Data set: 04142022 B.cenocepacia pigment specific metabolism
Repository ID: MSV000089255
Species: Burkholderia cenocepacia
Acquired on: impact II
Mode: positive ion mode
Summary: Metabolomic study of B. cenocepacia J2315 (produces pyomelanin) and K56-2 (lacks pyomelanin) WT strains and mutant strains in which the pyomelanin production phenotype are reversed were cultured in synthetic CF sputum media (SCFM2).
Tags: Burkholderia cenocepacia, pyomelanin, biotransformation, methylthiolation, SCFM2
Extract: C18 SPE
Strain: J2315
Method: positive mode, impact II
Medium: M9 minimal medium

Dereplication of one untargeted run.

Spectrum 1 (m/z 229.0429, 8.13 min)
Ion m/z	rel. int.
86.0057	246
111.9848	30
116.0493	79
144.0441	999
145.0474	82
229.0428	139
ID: C12H9N2OS+; most likely C12H8N2OS as [M+H]+. No structure assigned. Class: Indoles and derivatives.
Structure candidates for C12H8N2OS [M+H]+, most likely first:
- Indothiazinone, O=C(c1nccs1)c1c[nH]c2ccccc12: 0.30
- O=C(c1cncs1)c1c[nH]c2ccccc12 (in silico): 0.06
- something else: 0.64

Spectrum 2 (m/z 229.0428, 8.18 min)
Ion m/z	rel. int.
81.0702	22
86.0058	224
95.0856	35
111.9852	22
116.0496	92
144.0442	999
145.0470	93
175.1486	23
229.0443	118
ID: C12H9N2OS+; most likely C12H8N2OS as [M+H]+. No structure assigned. Class: Indoles and derivatives.
Structure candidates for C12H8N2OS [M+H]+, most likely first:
- Indothiazinone, O=C(c1nccs1)c1c[nH]c2ccccc12: 0.30
- O=C(c1cncs1)c1c[nH]c2ccccc12 (in silico): 0.06
- something else: 0.64

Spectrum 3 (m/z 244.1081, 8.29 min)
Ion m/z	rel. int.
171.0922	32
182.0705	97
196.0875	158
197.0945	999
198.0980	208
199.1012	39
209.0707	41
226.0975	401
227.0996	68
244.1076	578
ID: Fragments: 226.0975 C13H12N3O+, 196.0875 C12H10N3+, 182.0705 C11H8N3+. C13H14N3O2+; most likely C13H13N3O2 as [M+H]+. No structure assigned.

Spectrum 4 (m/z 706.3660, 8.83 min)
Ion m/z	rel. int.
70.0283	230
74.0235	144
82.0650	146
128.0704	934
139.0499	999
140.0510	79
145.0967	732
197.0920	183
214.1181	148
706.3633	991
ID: Formula only (level 4): C43H48FN3O5, [M+H]+.

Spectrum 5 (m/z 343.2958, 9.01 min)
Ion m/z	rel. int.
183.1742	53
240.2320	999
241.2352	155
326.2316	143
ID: Fragments: 240.2320 C15H30NO+, 183.1742 C12H23O+. Composition C19H39N2O3+; not identified further. Class: Carboxylic acids and derivatives.

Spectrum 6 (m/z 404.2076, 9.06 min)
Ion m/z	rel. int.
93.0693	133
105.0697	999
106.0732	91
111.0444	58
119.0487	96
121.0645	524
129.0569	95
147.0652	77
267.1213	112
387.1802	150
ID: Fragment formulas: 387.1802 C22H27O6+, 121.0645 C8H9O+, 105.0697 C8H9+. C22H30NO6+; most likely C22H26O6 as [M+NH4]+. No structure assigned.
Structure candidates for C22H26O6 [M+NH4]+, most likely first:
- Cc1ccc(C2OC3COC(c4ccc(C)cc4)OC3C(C(O)CO)O2)cc1: 0.47
- Cc1ccc(C2OCC(C(O)C(O)C3COC(c4ccc(C)cc4)O3)O2)cc1: 0.09
- Cc1ccccc1C1OC2COC(c3ccccc3C)OC2C(C(O)CO)O1: 0.04
- Cc1ccc(C2OCC(C3OC(c4ccc(C)cc4)OC3C(O)CO)O2)cc1: 0.03
- something else: 0.37

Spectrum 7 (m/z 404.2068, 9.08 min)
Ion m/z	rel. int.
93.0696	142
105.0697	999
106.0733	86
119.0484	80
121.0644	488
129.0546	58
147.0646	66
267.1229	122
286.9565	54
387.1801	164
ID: Composition C22H30NO6+; not identified further.

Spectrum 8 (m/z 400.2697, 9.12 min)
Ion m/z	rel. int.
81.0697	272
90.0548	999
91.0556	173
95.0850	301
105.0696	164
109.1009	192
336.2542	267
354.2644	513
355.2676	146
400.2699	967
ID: Main product ions: 354.2644 C20H36NO4+, 336.2542 C20H34NO3+, 109.1009 C8H13+, 95.0850 C7H11+, 90.0548 C3H8NO2+, 81.0697 C6H9+. C21H38NO6+; most likely C21H37NO6 as [M+H]+. No structure assigned.
